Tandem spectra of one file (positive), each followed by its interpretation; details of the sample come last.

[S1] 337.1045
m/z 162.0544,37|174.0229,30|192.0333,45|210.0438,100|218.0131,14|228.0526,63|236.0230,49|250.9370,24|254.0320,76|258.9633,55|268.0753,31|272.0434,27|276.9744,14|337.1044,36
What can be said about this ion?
Unknown. It comes off at 1.7 min.

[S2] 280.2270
m/z 119.0840,2|133.1014,2|161.1310,2|179.0719,4|203.1434,24 C14H19O+ (loss of C3H11NO)|219.1739,100 C15H23O+ (loss of C2H7NO)|220.1779,14
What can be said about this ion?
Ion formula C17H30NO2+; adduct and structure open. Likely class: Benzene and substituted derivatives. It comes off at 4.4 min.

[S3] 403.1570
m/z 133.1009,6 C10H13+|145.1037,4|191.1053,3|199.0216,3|227.1248,100 C10H20NaO4+|228.1292,17|243.0891,5|253.1241,3|261.0553,3|261.1014,3|263.1254,5 C13H20NaO4+|279.0708,3|303.1022,3|403.1569,11 C16H28NaO10+ precursor
What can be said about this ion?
Ion formula C16H28NaO10+; adduct and structure open. It comes off at 3.2 min.

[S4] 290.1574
m/z 72.0819,12|85.0285,100 C4H5O2+|87.0444,49 C4H7O2+|101.0598,36 C5H9O2+|109.0271,11|111.0445,39 C6H7O2+|129.0545,30 C6H9O3+|129.1013,12|144.1012,26 C7H14NO2+|145.0611,16|213.0756,21 C10H13O5+ (loss of C3H11NO)|231.0846,14 C10H15O6+ (loss of C3H9N)|259.0350,11|290.1591,62 C13H24NO6+ precursor
Identity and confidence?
Likely formula C13H23NO6 ([M+H]+, ion C13H24NO6+). It comes off at 0.5 min.

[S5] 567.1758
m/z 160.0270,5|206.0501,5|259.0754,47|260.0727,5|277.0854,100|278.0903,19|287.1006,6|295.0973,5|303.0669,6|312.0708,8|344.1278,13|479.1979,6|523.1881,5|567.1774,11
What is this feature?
Unassigned. It comes off at 1.7 min.

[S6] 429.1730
m/z 180.1011,7|215.1423,2|233.1533,18 C15H21O2+|251.1275,2|253.1408,100 C12H22NaO4+|254.1436,15|287.1158,2|429.1734,10 C18H30NaO10+ precursor
Which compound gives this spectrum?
Likely formula C18H30O10 ([M+Na]+, ion C18H30NaO10+). It comes off at 3.6 min.

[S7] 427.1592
m/z 147.1150,4|153.0533,5 C8H9O3+|159.1167,4 C12H15+|161.1328,8 C12H17+|193.1222,3|205.1227,3|209.1167,100 C12H17O3+|210.1195,13|247.1269,4|251.1267,7 C14H19O4+|255.2094,16|275.1263,4 C16H19O4+|349.1249,3|367.1360,12 C18H23O8+ (loss of C2H4O2)
Which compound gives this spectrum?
Ion formula C20H27O10+; adduct and structure open. It comes off at 4.8 min.

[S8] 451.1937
m/z 137.1326,12 C10H17+|173.1320,15 C13H17+|189.1625,14 C14H21+|197.1896,24 C13H25O+|207.1750,19 C14H23O+|225.1814,15 C12H26NaO2+|249.0780,14|255.2082,19|267.0934,14|275.1610,100 C15H24NaO3+|276.1621,24|277.1438,13 C16H21O4+|277.1754,14 C15H26NaO3+|337.0980,11
What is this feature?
Likely formula C21H32O9 ([M+Na]+, ion C21H32NaO9+). It comes off at 4.5 min.

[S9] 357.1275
m/z 120.0444,100 C7H6NO+|121.0475,10|121.0643,15 C8H9O+|132.0454,20|134.0602,12 C8H8NO+|162.0562,14|164.0691,20|180.0665,9|188.0696,10 C11H10NO2+|195.0736,8|197.0637,9|198.0542,22 C12H8NO2+|207.1106,10|228.0661,8 C13H10NO3+
Best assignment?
Likely formula C15H20N2O8 ([M+H]+, ion C15H21N2O8+). Likely class: Carboxylic acids and derivatives. It comes off at 0.8 min.

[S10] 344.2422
m/z 67.0563,7|81.0706,43 C6H9+|82.0730,5|83.0881,5|85.0295,12|95.0844,6 C7H11+|105.0314,5|123.0856,5|123.1165,100 C9H15+|124.1202,9|141.1266,51 C9H17O+|144.1000,22|163.0741,6 C10H11O2+|344.2419,71 C18H34NO5+ precursor
Identity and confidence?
Ion formula C18H34NO5+; adduct and structure open. It comes off at 4.3 min.

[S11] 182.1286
m/z 96.0563,2|112.1116,4 C7H14N+ (loss of C2H2N2O)|124.0503,95 C5H6N3O+ (loss of C4H10)|125.0507,4|126.0661,20 C5H8N3O+ (loss of C4H8)|138.0657,16 C6H8N3O+ (loss of C3H8)|139.0286,5|139.0736,100 C6H9N3O+•|140.0804,17|141.0241,2|152.0811,7 C7H10N3O+ (loss of C2H6)|153.0891,13 C7H11N3O+•|174.9863,3|182.1285,27 C9H16N3O+ precursor
What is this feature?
Likely formula C9H15N3O ([M+H]+, ion C9H16N3O+). It comes off at 2.8 min.

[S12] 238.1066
m/z 93.0697,7 C7H9+|103.0529,7|107.0869,6|109.0634,11|118.0650,18 C8H8N+|120.0805,100 C8H10N+|121.0647,11 C8H9O+|131.0850,6 C10H11+|133.0666,18|137.0595,42 C8H9O2+|150.0909,72 C9H12NO+ (loss of C3H4O3)|179.0691,9 C10H11O3+ (loss of C2H5NO)|199.0620,6|215.0208,8
What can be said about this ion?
Likely formula C12H15NO4 ([M+H]+, ion C12H16NO4+). Likely class: Carboxylic acids and derivatives. It comes off at 3.1 min.
Structure candidates for C12H15NO4 [M+H]+, most likely first: N-Acetyl-O-methyltyrosine, COc1ccc(CC(NC(C)=O)C(=O)O)cc1, p=0.30; not listed, p=0.70

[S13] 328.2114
m/z 79.0557,29|81.0710,20|85.0287,23 C4H5O2+|95.0863,14 C7H11+|97.1010,31 C7H13+|107.0852,78 C8H11+|125.0959,72 C8H13O+|144.1022,33 C7H14NO2+|167.1065,13 C10H15O2+|245.0673,21|263.0792,23|283.1313,13|309.0587,12|328.2110,100 C17H30NO5+ precursor
Which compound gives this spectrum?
Ion formula C17H30NO5+; adduct and structure open. It comes off at 3.5 min.

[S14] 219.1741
m/z 105.0693,12 C8H9+|107.0850,8 C8H11+|119.0853,18 C9H11+|121.1005,23 C9H13+ (loss of C6H10O)|133.1010,31 C10H13+ (loss of C5H10O)|145.1005,14 C11H13+ (loss of C4H10O)|147.1154,8|161.0960,14 C11H13O+ (loss of C4H10)|161.1324,21 C12H17+ (loss of C3H6O)|175.1469,8 C13H19+ (loss of C2H4O)|187.1105,12|203.1422,97 C14H19O+ (loss of CH4)|204.1466,9|219.1739,100 C15H23O+ precursor
What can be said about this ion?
Ion formula C15H23O+; adduct and structure open. It comes off at 4.3 min.

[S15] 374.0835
m/z 107.0858,2|130.0651,2|149.0587,7 C9H9O2+|172.0854,16 C10H13NaO+•|179.1121,6|197.1208,6|197.1663,2|198.0520,10 C10H9NNaO2+|198.1303,2|200.0819,7|216.0753,13 C11H13NaO3+•|243.0874,100|244.0933,5|359.1348,5
Best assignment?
Likely formula C16H17NO8 ([M+Na]+, ion C16H17NNaO8+). This ion alone may not settle the call. It comes off at 2.8 min.

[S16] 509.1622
m/z 198.0836,5|273.0743,16|275.1215,4|287.1159,14|288.1196,20 C13H20O7+•|289.1214,5|291.1125,5|305.1261,9|306.1306,9|333.1308,100 C16H22NaO6+|334.1358,18|405.1427,8|446.1439,6|507.2392,7
Best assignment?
Likely formula C22H30O12 ([M+Na]+, ion C22H30NaO12+). This ion alone may not settle the call. It comes off at 3.6 min.

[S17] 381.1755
m/z 81.0722,7|85.0288,6 C4H5O2+|105.0706,7 C8H9+|107.0873,7|109.1014,16 C8H13+|123.1161,15 C9H15+|133.0999,19 C10H13+|141.0194,13|141.1271,71 C9H17O+|151.1105,21 C10H15O+|169.1230,100 C10H17O2+|170.1254,12|202.1082,8|207.0930,8
Identity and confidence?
Likely formula C16H28O10 ([M+H]+, ion C16H29O10+). It comes off at 3.3 min.

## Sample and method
Organism or sample type: Homo sapiens
Mass spectrometer: impact
Study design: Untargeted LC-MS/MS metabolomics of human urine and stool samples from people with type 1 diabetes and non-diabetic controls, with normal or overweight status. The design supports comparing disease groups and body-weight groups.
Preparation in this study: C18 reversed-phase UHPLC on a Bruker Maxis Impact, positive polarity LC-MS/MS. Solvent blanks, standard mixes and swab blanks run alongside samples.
Material: Urine
Clinical group: type 1 diabetes
Method: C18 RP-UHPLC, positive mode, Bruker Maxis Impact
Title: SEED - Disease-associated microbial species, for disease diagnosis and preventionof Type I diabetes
